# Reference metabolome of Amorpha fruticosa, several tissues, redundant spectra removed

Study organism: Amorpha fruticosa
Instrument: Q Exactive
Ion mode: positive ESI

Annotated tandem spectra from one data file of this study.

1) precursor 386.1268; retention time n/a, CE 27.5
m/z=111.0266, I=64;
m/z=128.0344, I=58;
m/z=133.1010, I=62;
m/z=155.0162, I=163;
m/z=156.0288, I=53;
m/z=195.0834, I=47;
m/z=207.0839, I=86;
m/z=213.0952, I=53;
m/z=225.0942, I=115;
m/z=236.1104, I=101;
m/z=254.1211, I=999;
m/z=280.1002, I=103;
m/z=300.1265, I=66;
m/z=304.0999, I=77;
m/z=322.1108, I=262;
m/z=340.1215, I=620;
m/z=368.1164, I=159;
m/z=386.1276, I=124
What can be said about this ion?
Ion C17H24NO7S+, likely [M+H]+ of C17H23NO7S; structure open. Class: Carboxylic acids and derivatives. Estimated probability 0.93.
Assigned peaks: m/z 386.1276 C17H24NO7S+ precursor | m/z 368.1164 C17H22NO6S+ (H2O lost) | m/z 340.1215 C16H22NO5S+ (CH2O2 lost) | m/z 322.1108 C16H20NO4S+ (CH2O2 + H2O lost) | m/z 304.0999 C16H18NO3S+ (CH6O4 lost) | m/z 300.1265 C14H22NO4S+ (C3H2O3 lost) | m/z 280.1002 C14H18NO3S+ (C3H6O4 lost) | m/z 254.1211 C13H20NO2S+ (C4H4O5 lost) | m/z 236.1104 C13H18NOS+ (C4H6O6 lost) | m/z 225.0942 C12H17O2S+ (C5H7NO5 lost) | m/z 213.0952 C11H17O2S+ (C6H7NO5 lost) | m/z 207.0839 C12H15OS+ (C5H9NO6 lost) | m/z 195.0834 C11H15OS+ (C6H9NO6 lost) | m/z 156.0288 C6H6NO4+ | m/z 155.0162 C7H7O2S+ | m/z 133.1010 C10H13+ | m/z 128.0344 C5H6NO3+ | m/z 111.0266 C6H7S+

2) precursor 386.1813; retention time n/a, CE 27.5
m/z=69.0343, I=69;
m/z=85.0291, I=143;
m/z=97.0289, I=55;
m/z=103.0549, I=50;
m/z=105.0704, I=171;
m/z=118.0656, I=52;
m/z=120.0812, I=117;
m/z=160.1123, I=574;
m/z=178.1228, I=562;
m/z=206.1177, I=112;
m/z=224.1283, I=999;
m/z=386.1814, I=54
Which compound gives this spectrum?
Ion C18H28NO8+, likely [M+H]+ of C18H27NO8; structure open. Class: Carboxylic acids and derivatives. Estimated probability 1.00.
Structure candidates for C18H27NO8 [M+H]+, most likely first: CC(CNC(Cc1ccccc1)C(=O)O)OC1OC(CO)C(O)C(O)C1O (in silico): 0.21 | something else: 0.79
Assigned peaks: m/z 386.1814 C18H28NO8+ precursor | m/z 224.1283 C12H18NO3+ (C6H10O5 lost) | m/z 206.1177 C12H16NO2+ (C6H12O6 lost) | m/z 178.1228 C11H16NO+ | m/z 160.1123 C11H14N+ | m/z 120.0812 C8H10N+ | m/z 118.0656 C8H8N+ | m/z 105.0704 C8H9+ | m/z 103.0549 C8H7+ | m/z 97.0289 C5H5O2+ | m/z 85.0291 C4H5O2+ | m/z 69.0343 C4H5O+

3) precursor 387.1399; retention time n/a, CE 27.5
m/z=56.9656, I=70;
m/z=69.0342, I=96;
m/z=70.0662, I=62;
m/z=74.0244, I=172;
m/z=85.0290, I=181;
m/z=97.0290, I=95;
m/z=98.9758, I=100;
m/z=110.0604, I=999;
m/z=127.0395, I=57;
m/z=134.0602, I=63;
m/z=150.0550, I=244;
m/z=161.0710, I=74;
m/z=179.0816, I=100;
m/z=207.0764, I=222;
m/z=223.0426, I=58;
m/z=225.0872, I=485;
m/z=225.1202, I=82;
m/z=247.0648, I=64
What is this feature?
Ion C16H23N2O9+, likely [M+H]+ of C16H22N2O9; structure open. Estimated probability 0.95.
Structure candidates for C16H22N2O9 [M+H]+, most likely first: 3-Hydroxykynurenine glucoside, Nc1c(OC2OC(CO)C(O)C(O)C2O)cccc1C(=O)CC(N)C(=O)O: 0.14 | something else: 0.86
Assigned peaks: m/z 225.0872 C10H13N2O4+ (C6H10O5 lost) | m/z 207.0764 C10H11N2O3+ (C6H12O6 lost) | m/z 179.0816 C9H11N2O2+ | m/z 161.0710 C9H9N2O+ | m/z 150.0550 C8H8NO2+ | m/z 134.0602 C8H8NO+ | m/z 127.0395 C6H7O3+ | m/z 110.0604 C6H8NO+ | m/z 97.0290 C5H5O2+ | m/z 85.0290 C4H5O2+ | m/z 74.0244 C2H4NO2+ | m/z 70.0662 C4H8N+ | m/z 69.0342 C4H5O+

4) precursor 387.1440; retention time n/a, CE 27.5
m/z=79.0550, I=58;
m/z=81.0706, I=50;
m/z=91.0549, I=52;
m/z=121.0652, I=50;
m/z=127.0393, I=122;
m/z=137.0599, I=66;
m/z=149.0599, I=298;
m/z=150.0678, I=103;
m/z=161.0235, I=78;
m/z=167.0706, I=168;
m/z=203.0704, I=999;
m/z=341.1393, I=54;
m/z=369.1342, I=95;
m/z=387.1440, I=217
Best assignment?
Composition C21H23O7+; not identified further. Estimated probability 0.98.
Assigned peaks: m/z 387.1440 C21H23O7+ precursor | m/z 369.1342 C21H21O6+ (H2O lost) | m/z 341.1393 C20H21O5+ (CH2O2 lost) | m/z 203.0704 C12H11O3+ (C9H12O4 lost) | m/z 167.0706 C9H11O3+ | m/z 161.0235 C9H5O3+ | m/z 150.0678 C9H10O2+• | m/z 149.0599 C9H9O2+ | m/z 137.0599 C8H9O2+ | m/z 127.0393 C6H7O3+ | m/z 121.0652 C8H9O+ | m/z 91.0549 C7H7+ | m/z 81.0706 C6H9+ | m/z 79.0550 C6H7+

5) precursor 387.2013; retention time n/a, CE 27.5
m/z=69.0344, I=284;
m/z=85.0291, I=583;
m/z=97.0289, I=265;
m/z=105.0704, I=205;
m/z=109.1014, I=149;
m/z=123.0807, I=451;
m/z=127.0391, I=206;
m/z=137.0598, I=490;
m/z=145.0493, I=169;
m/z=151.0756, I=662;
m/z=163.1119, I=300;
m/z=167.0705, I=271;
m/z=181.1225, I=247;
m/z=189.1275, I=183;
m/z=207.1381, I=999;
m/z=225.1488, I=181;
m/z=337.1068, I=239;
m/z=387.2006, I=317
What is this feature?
Composition C19H31O8+; not identified further. Estimated probability 1.00.
Assigned peaks: m/z 387.2006 C19H31O8+ precursor | m/z 225.1488 C13H21O3+ (C6H10O5 lost) | m/z 207.1381 C13H19O2+ (C6H12O6 lost) | m/z 189.1275 C13H17O+ (C6H14O7 lost) | m/z 181.1225 C11H17O2+ | m/z 167.0705 C9H11O3+ | m/z 163.1119 C11H15O+ | m/z 151.0756 C9H11O2+ | m/z 145.0493 C6H9O4+ | m/z 137.0598 C8H9O2+ | m/z 127.0391 C6H7O3+ | m/z 123.0807 C8H11O+ | m/z 109.1014 C8H13+ | m/z 105.0704 C8H9+ | m/z 97.0289 C5H5O2+ | m/z 85.0291 C4H5O2+ | m/z 69.0344 C4H5O+

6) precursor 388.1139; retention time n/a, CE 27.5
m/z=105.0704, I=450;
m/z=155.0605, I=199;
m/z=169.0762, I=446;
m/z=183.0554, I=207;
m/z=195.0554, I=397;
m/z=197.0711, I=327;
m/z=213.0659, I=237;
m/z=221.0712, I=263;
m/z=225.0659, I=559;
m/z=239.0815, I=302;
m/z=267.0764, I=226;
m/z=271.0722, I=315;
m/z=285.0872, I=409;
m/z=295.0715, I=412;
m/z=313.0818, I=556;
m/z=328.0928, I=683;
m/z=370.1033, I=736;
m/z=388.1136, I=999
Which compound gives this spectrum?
Ion C18H18N3O7+, likely [M+H]+ of C18H17N3O7; structure open. Estimated probability 0.93.
Assigned peaks: m/z 388.1136 C18H18N3O7+ precursor | m/z 370.1033 C18H16N3O6+ (H2O lost) | m/z 328.0928 C16H14N3O5+ (C2H4O2 lost) | m/z 313.0818 C16H13N2O5+ (C2H5NO2 lost) | m/z 295.0715 C16H11N2O4+ (C2H7NO3 lost) | m/z 285.0872 C15H13N2O4+ (C3H5NO3 lost) | m/z 271.0722 C14H11N2O4+ (C4H7NO3 lost) | m/z 267.0764 C15H11N2O3+ (C3H7NO4 lost) | m/z 239.0815 C14H11N2O2+ (C4H7NO5 lost) | m/z 225.0659 C13H9N2O2+ (C5H9NO5 lost) | m/z 221.0712 C14H9N2O+ (C4H9NO6 lost) | m/z 213.0659 C12H9N2O2+ (C6H9NO5 lost) | m/z 197.0711 C12H9N2O+ (C6H9NO6 lost) | m/z 195.0554 C12H7N2O+ (C6H11NO6 lost) | m/z 183.0554 C11H7N2O+ | m/z 169.0762 C11H9N2+ | m/z 155.0605 C10H7N2+ | m/z 105.0704 C8H9+

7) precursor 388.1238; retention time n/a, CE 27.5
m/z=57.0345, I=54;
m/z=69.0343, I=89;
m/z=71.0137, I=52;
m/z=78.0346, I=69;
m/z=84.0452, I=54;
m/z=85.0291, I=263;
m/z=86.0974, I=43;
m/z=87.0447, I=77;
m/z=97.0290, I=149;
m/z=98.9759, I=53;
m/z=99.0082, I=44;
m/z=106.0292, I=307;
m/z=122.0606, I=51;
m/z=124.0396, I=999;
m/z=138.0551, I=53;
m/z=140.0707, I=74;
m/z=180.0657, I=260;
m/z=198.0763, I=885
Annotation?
Composition C16H22NO10+; not identified further. Estimated probability 0.96.
Assigned peaks: m/z 198.0763 C9H12NO4+ (C7H10O6 lost) | m/z 180.0657 C9H10NO3+ | m/z 140.0707 C7H10NO2+ | m/z 138.0551 C7H8NO2+ | m/z 124.0396 C6H6NO2+ | m/z 122.0606 C7H8NO+ | m/z 106.0292 C6H4NO+ | m/z 99.0082 C4H3O3+ | m/z 97.0290 C5H5O2+ | m/z 87.0447 C4H7O2+ | m/z 86.0974 C5H12N+ | m/z 85.0291 C4H5O2+ | m/z 84.0452 C4H6NO+ | m/z 78.0346 C5H4N+ | m/z 71.0137 C3H3O2+ | m/z 69.0343 C4H5O+ | m/z 57.0345 C3H5O+

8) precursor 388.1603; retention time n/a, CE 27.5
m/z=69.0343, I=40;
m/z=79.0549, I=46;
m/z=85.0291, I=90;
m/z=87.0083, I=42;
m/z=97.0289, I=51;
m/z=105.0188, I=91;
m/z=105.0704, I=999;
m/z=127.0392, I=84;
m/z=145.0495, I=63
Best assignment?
Ion C17H26NO9+, likely [M+NH4]+ of C17H22O9; structure open. Estimated probability 0.97.
Structure candidates for C17H22O9 [M+NH4]+, most likely first: CC(OC1OC(COC(=O)CC(=O)O)C(O)C(O)C1O)c1ccccc1 (in silico): 0.19 | O=C(O)CC(=O)OCC1OC(OCCc2ccccc2)C(O)C(O)C1O (in silico): 0.03 | something else: 0.78
Assigned peaks: m/z 145.0495 C6H9O4+ | m/z 127.0392 C6H7O3+ | m/z 105.0704 C8H9+ | m/z 105.0188 C3H5O4+ | m/z 97.0289 C5H5O2+ | m/z 87.0083 C3H3O3+ | m/z 85.0291 C4H5O2+ | m/z 79.0549 C6H7+ | m/z 69.0343 C4H5O+

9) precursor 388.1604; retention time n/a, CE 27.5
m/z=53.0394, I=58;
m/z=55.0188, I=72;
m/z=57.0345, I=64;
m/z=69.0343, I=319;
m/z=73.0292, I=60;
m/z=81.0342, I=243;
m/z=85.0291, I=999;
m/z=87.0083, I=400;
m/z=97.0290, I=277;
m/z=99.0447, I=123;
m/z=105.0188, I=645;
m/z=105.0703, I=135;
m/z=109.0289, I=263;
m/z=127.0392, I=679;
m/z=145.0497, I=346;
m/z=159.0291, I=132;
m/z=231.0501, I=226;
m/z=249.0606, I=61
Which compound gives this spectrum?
Ion C17H26NO9+, likely [M+NH4]+ of C17H22O9; structure open. Class: Organooxygen compounds. Estimated probability 0.99.
Structure candidates for C17H22O9 [M+NH4]+, most likely first: O=C(O)CC(=O)OCC1OC(OCCc2ccccc2)C(O)C(O)C1O (in silico): 0.15 | something else: 0.85
Assigned peaks: m/z 249.0606 C9H13O8+ (C8H13NO lost) | m/z 231.0501 C9H11O7+ (C8H15NO2 lost) | m/z 159.0291 C6H7O5+ | m/z 145.0497 C6H9O4+ | m/z 127.0392 C6H7O3+ | m/z 109.0289 C6H5O2+ | m/z 105.0703 C8H9+ | m/z 105.0188 C3H5O4+ | m/z 99.0447 C5H7O2+ | m/z 97.0290 C5H5O2+ | m/z 87.0083 C3H3O3+ | m/z 85.0291 C4H5O2+ | m/z 81.0342 C5H5O+ | m/z 73.0292 C3H5O2+ | m/z 69.0343 C4H5O+ | m/z 57.0345 C3H5O+ | m/z 55.0188 C3H3O+ | m/z 53.0394 C4H5+

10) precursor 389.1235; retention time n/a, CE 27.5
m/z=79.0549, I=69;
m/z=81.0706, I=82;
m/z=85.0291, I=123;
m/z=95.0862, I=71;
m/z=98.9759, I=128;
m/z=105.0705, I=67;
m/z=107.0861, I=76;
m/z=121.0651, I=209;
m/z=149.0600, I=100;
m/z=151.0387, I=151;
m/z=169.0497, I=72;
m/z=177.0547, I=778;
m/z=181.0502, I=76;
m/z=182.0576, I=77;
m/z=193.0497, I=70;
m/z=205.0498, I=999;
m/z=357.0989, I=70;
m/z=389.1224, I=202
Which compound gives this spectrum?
Composition C20H21O8+; not identified further. Estimated probability 0.95.
Assigned peaks: m/z 389.1224 C20H21O8+ precursor | m/z 205.0498 C11H9O4+ (C9H12O4 lost) | m/z 193.0497 C10H9O4+ (C10H12O4 lost) | m/z 181.0502 C9H9O4+ | m/z 177.0547 C10H9O3+ | m/z 169.0497 C8H9O4+ | m/z 151.0387 C8H7O3+ | m/z 149.0600 C9H9O2+ | m/z 121.0651 C8H9O+ | m/z 107.0861 C8H11+ | m/z 105.0705 C8H9+ | m/z 95.0862 C7H11+ | m/z 85.0291 C4H5O2+ | m/z 81.0706 C6H9+ | m/z 79.0549 C6H7+

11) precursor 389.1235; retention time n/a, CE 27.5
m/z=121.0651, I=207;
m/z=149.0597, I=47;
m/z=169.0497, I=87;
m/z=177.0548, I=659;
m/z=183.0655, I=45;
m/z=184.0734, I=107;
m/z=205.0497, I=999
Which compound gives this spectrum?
Composition C20H21O8+; not identified further. Estimated probability 0.95.
Assigned peaks: m/z 205.0497 C11H9O4+ (C9H12O4 lost) | m/z 184.0734 C9H12O4+• | m/z 183.0655 C9H11O4+ | m/z 177.0548 C10H9O3+ | m/z 169.0497 C8H9O4+ | m/z 149.0597 C9H9O2+ | m/z 121.0651 C8H9O+

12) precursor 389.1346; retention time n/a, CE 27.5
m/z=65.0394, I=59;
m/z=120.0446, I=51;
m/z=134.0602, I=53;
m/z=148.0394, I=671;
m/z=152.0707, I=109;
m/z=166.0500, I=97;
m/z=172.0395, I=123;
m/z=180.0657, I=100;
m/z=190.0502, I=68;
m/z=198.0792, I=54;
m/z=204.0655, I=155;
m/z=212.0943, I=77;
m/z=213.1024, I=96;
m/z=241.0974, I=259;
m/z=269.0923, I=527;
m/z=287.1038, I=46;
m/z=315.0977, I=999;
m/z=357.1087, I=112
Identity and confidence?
Ion C19H21N2O7+, likely [M+H]+ of C19H20N2O7; structure open. Class: Benzene and substituted derivatives. Estimated probability 0.86.
Structure candidates for C19H20N2O7 [M+H]+, most likely first: Aranidipine, COC(=O)C1=C(C)NC(C)=C(C(=O)OCC(C)=O)C1c1ccccc1[N+](=O)[O-]: 0.47 | something else: 0.53
Assigned peaks: m/z 357.1087 C18H17N2O6+ (CH4O lost) | m/z 315.0977 C16H15N2O5+ (C3H6O2 lost) | m/z 287.1038 C15H15N2O4+ (C4H6O3 lost) | m/z 269.0923 C15H13N2O3+ (C4H8O4 lost) | m/z 241.0974 C14H13N2O2+ (C5H8O5 lost) | m/z 213.1024 C13H13N2O+ (C6H8O6 lost) | m/z 204.0655 C11H10NO3+ (C8H11NO4 lost) | m/z 190.0502 C10H8NO3+ (C9H13NO4 lost) | m/z 180.0657 C9H10NO3+ | m/z 172.0395 C10H6NO2+ | m/z 166.0500 C8H8NO3+ | m/z 152.0707 C8H10NO2+ | m/z 148.0394 C8H6NO2+ | m/z 134.0602 C8H8NO+ | m/z 120.0446 C7H6NO+ | m/z 65.0394 C5H5+

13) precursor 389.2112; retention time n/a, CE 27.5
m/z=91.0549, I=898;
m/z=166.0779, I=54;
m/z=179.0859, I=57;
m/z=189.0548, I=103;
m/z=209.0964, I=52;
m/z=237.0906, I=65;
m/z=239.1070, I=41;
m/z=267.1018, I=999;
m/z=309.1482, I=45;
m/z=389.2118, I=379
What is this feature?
Composition C26H29O3+; not identified further. Class: Stilbenes. Estimated probability 0.96.
Assigned peaks: m/z 389.2118 C26H29O3+ precursor | m/z 309.1482 C20H21O3+ (C6H8 lost) | m/z 267.1018 C17H15O3+ (C9H14 lost) | m/z 239.1070 C16H15O2+ (C10H14O lost) | m/z 237.0906 C16H13O2+ (C10H16O lost) | m/z 209.0964 C15H13O+ (C11H16O2 lost) | m/z 189.0548 C11H9O3+ | m/z 179.0859 C14H11+ | m/z 91.0549 C7H7+

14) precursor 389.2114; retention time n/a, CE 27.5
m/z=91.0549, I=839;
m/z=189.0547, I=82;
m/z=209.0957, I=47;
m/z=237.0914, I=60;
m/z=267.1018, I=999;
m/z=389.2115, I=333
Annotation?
Composition C26H29O3+; not identified further. Estimated probability 0.96.
Assigned peaks: m/z 389.2115 C26H29O3+ precursor | m/z 267.1018 C17H15O3+ (C9H14 lost) | m/z 237.0914 C16H13O2+ (C10H16O lost) | m/z 209.0957 C15H13O+ (C11H16O2 lost) | m/z 189.0547 C11H9O3+ | m/z 91.0549 C7H7+

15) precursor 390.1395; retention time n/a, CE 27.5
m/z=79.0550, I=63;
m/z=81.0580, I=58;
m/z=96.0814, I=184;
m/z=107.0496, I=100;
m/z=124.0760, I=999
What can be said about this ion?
Composition C16H24NO10+; not identified further. Estimated probability 0.95.
Assigned peaks: m/z 124.0760 C7H10NO+ | m/z 107.0496 C7H7O+ | m/z 96.0814 C6H10N+ | m/z 79.0550 C6H7+

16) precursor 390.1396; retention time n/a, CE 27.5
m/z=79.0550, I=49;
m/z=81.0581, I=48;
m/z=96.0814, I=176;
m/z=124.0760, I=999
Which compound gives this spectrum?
Composition C16H24NO10+; not identified further. Estimated probability 0.95.
Assigned peaks: m/z 124.0760 C7H10NO+ | m/z 96.0814 C6H10N+ | m/z 79.0550 C6H7+

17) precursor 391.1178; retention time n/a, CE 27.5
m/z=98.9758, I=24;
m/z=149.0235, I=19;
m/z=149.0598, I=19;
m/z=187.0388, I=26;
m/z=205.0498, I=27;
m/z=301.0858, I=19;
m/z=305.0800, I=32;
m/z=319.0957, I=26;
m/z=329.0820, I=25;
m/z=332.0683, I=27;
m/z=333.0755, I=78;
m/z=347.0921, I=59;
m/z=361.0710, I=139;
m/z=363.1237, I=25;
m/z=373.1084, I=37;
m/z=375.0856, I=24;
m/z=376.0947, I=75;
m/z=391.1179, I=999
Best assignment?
Composition C23H19O6+; not identified further. Estimated probability 1.00.
Assigned peaks: m/z 391.1179 C23H19O6+ precursor | m/z 376.0947 C22H16O6+• | m/z 373.1084 C23H17O5+ (H2O lost) | m/z 363.1237 C22H19O5+ (CO lost) | m/z 361.0710 C21H13O6+ (C2H6 lost) | m/z 347.0921 C21H15O5+ (C2H4O lost) | m/z 333.0755 C20H13O5+ (C3H6O lost) | m/z 332.0683 C20H12O5+• | m/z 329.0820 C21H13O4+ (C2H6O2 lost) | m/z 301.0858 C20H13O3+ (C3H6O3 lost) | m/z 205.0498 C11H9O4+ (C12H10O2 lost) | m/z 187.0388 C11H7O3+ | m/z 149.0598 C9H9O2+ | m/z 149.0235 C8H5O3+

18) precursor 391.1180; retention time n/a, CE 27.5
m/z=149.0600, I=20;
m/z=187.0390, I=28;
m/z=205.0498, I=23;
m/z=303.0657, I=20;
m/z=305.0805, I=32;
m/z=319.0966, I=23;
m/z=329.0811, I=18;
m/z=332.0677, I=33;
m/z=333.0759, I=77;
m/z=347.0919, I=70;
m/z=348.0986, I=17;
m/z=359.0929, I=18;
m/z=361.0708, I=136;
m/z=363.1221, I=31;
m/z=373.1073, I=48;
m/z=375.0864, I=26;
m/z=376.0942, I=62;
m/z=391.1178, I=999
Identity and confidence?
Composition C23H19O6+; not identified further. Class: Isoflavonoids. Estimated probability 1.00.
Assigned peaks: m/z 391.1178 C23H19O6+ precursor | m/z 376.0942 C22H16O6+• | m/z 375.0864 C22H15O6+ (CH4 lost) | m/z 373.1073 C23H17O5+ (H2O lost) | m/z 361.0708 C21H13O6+ (C2H6 lost) | m/z 359.0929 C22H15O5+ (CH4O lost) | m/z 347.0919 C21H15O5+ (C2H4O lost) | m/z 333.0759 C20H13O5+ (C3H6O lost) | m/z 332.0677 C20H12O5+• | m/z 329.0811 C21H13O4+ (C2H6O2 lost) | m/z 319.0966 C20H15O4+ (C3H4O2 lost) | m/z 305.0805 C19H13O4+ (C4H6O2 lost) | m/z 303.0657 C19H11O4+ (C4H8O2 lost) | m/z 205.0498 C11H9O4+ (C12H10O2 lost) | m/z 187.0390 C11H7O3+ | m/z 149.0600 C9H9O2+

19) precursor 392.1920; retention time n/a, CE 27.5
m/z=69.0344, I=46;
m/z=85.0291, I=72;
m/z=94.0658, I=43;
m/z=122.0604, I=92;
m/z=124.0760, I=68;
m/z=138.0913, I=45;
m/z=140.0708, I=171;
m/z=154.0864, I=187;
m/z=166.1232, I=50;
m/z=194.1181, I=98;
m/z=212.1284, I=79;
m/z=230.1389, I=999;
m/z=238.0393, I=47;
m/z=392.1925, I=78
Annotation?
Ion C17H30NO9+, likely [M+H]+ of C17H29NO9; structure open. Estimated probability 0.95.
Assigned peaks: m/z 392.1925 C17H30NO9+ precursor | m/z 230.1389 C11H20NO4+ (C6H10O5 lost) | m/z 212.1284 C11H18NO3+ (C6H12O6 lost) | m/z 194.1181 C11H16NO2+ (C6H14O7 lost) | m/z 166.1232 C10H16NO+ | m/z 154.0864 C8H12NO2+ | m/z 140.0708 C7H10NO2+ | m/z 138.0913 C8H12NO+ | m/z 124.0760 C7H10NO+ | m/z 122.0604 C7H8NO+ | m/z 94.0658 C6H8N+ | m/z 85.0291 C4H5O2+ | m/z 69.0344 C4H5O+

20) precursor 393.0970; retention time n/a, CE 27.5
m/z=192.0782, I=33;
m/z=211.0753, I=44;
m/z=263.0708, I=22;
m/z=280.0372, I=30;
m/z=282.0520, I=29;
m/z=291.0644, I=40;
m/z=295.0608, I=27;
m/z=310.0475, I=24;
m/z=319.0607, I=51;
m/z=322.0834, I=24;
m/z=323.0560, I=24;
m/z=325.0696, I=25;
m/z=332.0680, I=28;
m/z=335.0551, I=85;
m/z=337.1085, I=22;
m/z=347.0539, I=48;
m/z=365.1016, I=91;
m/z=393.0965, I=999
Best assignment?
Composition C22H17O7+; not identified further. Estimated probability 1.00.
Assigned peaks: m/z 393.0965 C22H17O7+ precursor | m/z 365.1016 C21H17O6+ (CO lost) | m/z 337.1085 C20H17O5+ (C2O2 lost) | m/z 335.0551 C19H11O6+ (C3H6O lost) | m/z 332.0680 C20H12O5+• | m/z 323.0560 C18H11O6+ (C4H6O lost) | m/z 322.0834 C19H14O5+• | m/z 319.0607 C19H11O5+ (C3H6O2 lost) | m/z 310.0475 C17H10O6+• | m/z 295.0608 C17H11O5+ (C5H6O2 lost) | m/z 282.0520 C16H10O5+• | m/z 263.0708 C17H11O3+ (C5H6O4 lost) | m/z 211.0753 C14H11O2+ (C8H6O5 lost)

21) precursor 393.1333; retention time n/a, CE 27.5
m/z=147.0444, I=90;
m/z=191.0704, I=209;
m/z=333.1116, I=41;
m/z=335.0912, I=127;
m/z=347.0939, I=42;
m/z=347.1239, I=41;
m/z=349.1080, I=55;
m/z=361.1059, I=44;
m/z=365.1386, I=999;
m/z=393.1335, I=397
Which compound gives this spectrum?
Tephrosin, C23H22O7, [M+H-H2O]+, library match (level 2). SMILES COc1cc2c(cc1OC)C1(O)C(=O)c3ccc4c(c3OC1CO2)C=CC(C)(C)O4 Could also be [IIN-based: Match] (C=C(C)C1Cc2c(ccc3c2OC2COc4cc(OC)c(OC)cc4C2(O)C3=O)O1).
Assigned peaks: m/z 393.1335 C23H21O6+ precursor | m/z 365.1386 C22H21O5+ (CO lost) | m/z 349.1080 C21H17O5+ (C2H4O lost) | m/z 335.0912 C20H15O5+ (C3H6O lost) | m/z 191.0704 C11H11O3+ | m/z 147.0444 C9H7O2+

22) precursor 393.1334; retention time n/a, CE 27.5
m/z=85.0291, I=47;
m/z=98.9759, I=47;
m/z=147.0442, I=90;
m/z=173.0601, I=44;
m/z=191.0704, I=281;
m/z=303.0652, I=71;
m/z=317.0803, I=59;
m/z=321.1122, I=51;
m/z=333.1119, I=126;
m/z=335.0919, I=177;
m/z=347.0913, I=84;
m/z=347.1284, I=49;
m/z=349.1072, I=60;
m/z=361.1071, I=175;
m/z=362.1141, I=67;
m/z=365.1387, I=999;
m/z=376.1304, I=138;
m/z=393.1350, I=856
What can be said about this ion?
Composition C23H21O6+; not identified further. Class: Isoflavonoids. Estimated probability 1.00.
Assigned peaks: m/z 393.1350 C23H21O6+ precursor | m/z 376.1304 C23H20O5+• | m/z 365.1387 C22H21O5+ (CO lost) | m/z 361.1071 C22H17O5+ (CH4O lost) | m/z 349.1072 C21H17O5+ (C2H4O lost) | m/z 347.1284 C22H19O4+ (CH2O2 lost) | m/z 347.0913 C21H15O5+ (C2H6O lost) | m/z 335.0919 C20H15O5+ (C3H6O lost) | m/z 333.1119 C21H17O4+ (C2H4O2 lost) | m/z 321.1122 C20H17O4+ (C3H4O2 lost) | m/z 303.0652 C19H11O4+ (C4H10O2 lost) | m/z 191.0704 C11H11O3+ | m/z 173.0601 C11H9O2+ | m/z 147.0442 C9H7O2+ | m/z 85.0291 C4H5O2+

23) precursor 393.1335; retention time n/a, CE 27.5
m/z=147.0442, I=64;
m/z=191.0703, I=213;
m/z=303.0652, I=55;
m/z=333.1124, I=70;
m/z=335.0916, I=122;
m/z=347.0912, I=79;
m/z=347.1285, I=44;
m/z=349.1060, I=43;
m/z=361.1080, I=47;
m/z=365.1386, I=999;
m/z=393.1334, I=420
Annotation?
Putatively Tephrosin (C23H22O7, [M+H-H2O]+): COc1cc2c(cc1OC)C1(O)C(=O)c3ccc4c(c3OC1CO2)C=CC(C)(C)O4 Alternative with the same formula: [IIN-based: Match] (C=C(C)C1Cc2c(ccc3c2OC2COc4cc(OC)c(OC)cc4C2(O)C3=O)O1).
Assigned peaks: m/z 393.1334 C23H21O6+ precursor | m/z 365.1386 C22H21O5+ (CO lost) | m/z 361.1080 C22H17O5+ (CH4O lost) | m/z 347.1285 C22H19O4+ (CH2O2 lost) | m/z 347.0912 C21H15O5+ (C2H6O lost) | m/z 335.0916 C20H15O5+ (C3H6O lost) | m/z 333.1124 C21H17O4+ (C2H4O2 lost) | m/z 303.0652 C19H11O4+ (C4H10O2 lost) | m/z 191.0703 C11H11O3+ | m/z 147.0442 C9H7O2+

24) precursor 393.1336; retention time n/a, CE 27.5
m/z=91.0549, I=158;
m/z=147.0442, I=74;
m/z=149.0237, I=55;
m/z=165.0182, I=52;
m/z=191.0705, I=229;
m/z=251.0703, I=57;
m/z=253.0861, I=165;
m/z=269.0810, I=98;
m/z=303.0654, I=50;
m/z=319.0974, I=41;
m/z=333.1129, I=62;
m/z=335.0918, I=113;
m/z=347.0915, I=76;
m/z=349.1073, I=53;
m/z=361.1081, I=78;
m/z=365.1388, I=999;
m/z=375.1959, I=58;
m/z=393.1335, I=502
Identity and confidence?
Composition C23H21O6+; not identified further. Class: Isoflavonoids. Estimated probability 1.00.
Assigned peaks: m/z 393.1335 C23H21O6+ precursor | m/z 365.1388 C22H21O5+ (CO lost) | m/z 361.1081 C22H17O5+ (CH4O lost) | m/z 349.1073 C21H17O5+ (C2H4O lost) | m/z 347.0915 C21H15O5+ (C2H6O lost) | m/z 335.0918 C20H15O5+ (C3H6O lost) | m/z 333.1129 C21H17O4+ (C2H4O2 lost) | m/z 319.0974 C20H15O4+ (C3H6O2 lost) | m/z 303.0654 C19H11O4+ (C4H10O2 lost) | m/z 269.0810 C16H13O4+ (C7H8O2 lost) | m/z 253.0861 C16H13O3+ (C7H8O3 lost) | m/z 251.0703 C16H11O3+ (C7H10O3 lost) | m/z 191.0705 C11H11O3+ | m/z 165.0182 C8H5O4+ | m/z 149.0237 C8H5O3+ | m/z 147.0442 C9H7O2+ | m/z 91.0549 C7H7+

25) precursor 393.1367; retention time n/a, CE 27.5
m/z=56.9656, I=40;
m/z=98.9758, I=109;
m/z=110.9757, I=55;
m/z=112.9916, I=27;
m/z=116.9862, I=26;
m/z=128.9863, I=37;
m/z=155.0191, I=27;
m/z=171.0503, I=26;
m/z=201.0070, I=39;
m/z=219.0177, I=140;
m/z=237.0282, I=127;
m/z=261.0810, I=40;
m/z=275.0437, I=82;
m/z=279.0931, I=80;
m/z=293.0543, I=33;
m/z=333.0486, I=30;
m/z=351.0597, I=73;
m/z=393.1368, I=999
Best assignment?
No annotation.

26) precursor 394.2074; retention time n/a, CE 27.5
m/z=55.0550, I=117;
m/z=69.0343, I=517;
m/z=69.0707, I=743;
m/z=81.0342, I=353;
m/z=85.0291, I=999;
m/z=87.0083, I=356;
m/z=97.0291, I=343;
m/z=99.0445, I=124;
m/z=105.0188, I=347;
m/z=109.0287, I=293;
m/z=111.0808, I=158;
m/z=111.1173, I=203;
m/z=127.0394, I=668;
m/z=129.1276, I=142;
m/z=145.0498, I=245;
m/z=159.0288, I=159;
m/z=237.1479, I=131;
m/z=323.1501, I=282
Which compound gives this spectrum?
Ion C17H32NO9+, likely [M+NH4]+ of C17H28O9; structure open. Estimated probability 0.97.
Structure candidates for C17H28O9 [M+NH4]+, most likely first: C=CCCCCCCOC1OC(COC(=O)CC(=O)O)C(O)C(O)C1O (in silico): 0.14 | something else: 0.86
Assigned peaks: m/z 323.1501 C17H23O6+ (H9NO3 lost) | m/z 237.1479 C14H21O3+ (C3H11NO6 lost) | m/z 159.0288 C6H7O5+ | m/z 145.0498 C6H9O4+ | m/z 129.1276 C8H17O+ | m/z 127.0394 C6H7O3+ | m/z 111.1173 C8H15+ | m/z 111.0808 C7H11O+ | m/z 109.0287 C6H5O2+ | m/z 105.0188 C3H5O4+ | m/z 99.0445 C5H7O2+ | m/z 97.0291 C5H5O2+ | m/z 87.0083 C3H3O3+ | m/z 85.0291 C4H5O2+ | m/z 81.0342 C5H5O+ | m/z 69.0707 C5H9+ | m/z 69.0343 C4H5O+ | m/z 55.0550 C4H7+

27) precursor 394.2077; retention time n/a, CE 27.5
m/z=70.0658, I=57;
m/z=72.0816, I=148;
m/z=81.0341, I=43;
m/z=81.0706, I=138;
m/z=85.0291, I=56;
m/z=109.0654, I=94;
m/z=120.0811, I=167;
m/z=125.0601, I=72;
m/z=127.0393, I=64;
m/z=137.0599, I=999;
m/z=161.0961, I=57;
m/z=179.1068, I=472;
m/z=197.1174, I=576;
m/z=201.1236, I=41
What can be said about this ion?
Ion C17H32NO9+, likely [M+NH4]+ of C17H28O9; structure open. Estimated probability 0.94.
Assigned peaks: m/z 197.1174 C11H17O3+ (C6H15NO6 lost) | m/z 179.1068 C11H15O2+ | m/z 161.0961 C11H13O+ | m/z 137.0599 C8H9O2+ | m/z 127.0393 C6H7O3+ | m/z 125.0601 C7H9O2+ | m/z 109.0654 C7H9O+ | m/z 85.0291 C4H5O2+ | m/z 81.0706 C6H9+ | m/z 81.0341 C5H5O+

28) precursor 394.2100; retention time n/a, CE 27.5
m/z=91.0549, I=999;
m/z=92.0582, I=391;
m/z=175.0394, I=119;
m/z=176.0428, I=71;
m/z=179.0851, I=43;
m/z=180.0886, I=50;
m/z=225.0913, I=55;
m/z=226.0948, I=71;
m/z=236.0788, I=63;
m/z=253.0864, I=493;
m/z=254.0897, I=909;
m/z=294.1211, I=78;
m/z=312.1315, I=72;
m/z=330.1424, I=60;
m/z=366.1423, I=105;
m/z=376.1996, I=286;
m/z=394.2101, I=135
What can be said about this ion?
No annotation.

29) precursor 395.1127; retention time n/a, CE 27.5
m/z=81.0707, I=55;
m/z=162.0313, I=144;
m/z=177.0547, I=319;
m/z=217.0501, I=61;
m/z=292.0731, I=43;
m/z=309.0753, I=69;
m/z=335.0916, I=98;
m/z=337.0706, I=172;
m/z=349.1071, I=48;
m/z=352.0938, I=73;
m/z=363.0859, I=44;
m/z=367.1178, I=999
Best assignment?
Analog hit: 11-Hydroxytephrosin | COc1cc2c(cc1OC)C1(O)C(=O)c3c(O)cc4c(c3OC1CO2)C=CC(C)(C)O4 | [M+H-H2O]+ | delta -14.0157 | -CH2. That gives C22H19O7+. The formula is firmer than the structure.
Assigned peaks: m/z 367.1178 C21H19O6+ (CO lost) | m/z 363.0859 C21H15O6+ (CH4O lost) | m/z 349.1071 C21H17O5+ (CH2O2 lost) | m/z 337.0706 C19H13O6+ (C3H6O lost) | m/z 335.0916 C20H15O5+ (C2H4O2 lost) | m/z 309.0753 C18H13O5+ (C4H6O2 lost) | m/z 217.0501 C12H9O4+ (C10H10O3 lost) | m/z 177.0547 C10H9O3+ | m/z 162.0313 C9H6O3+• | m/z 81.0707 C6H9+
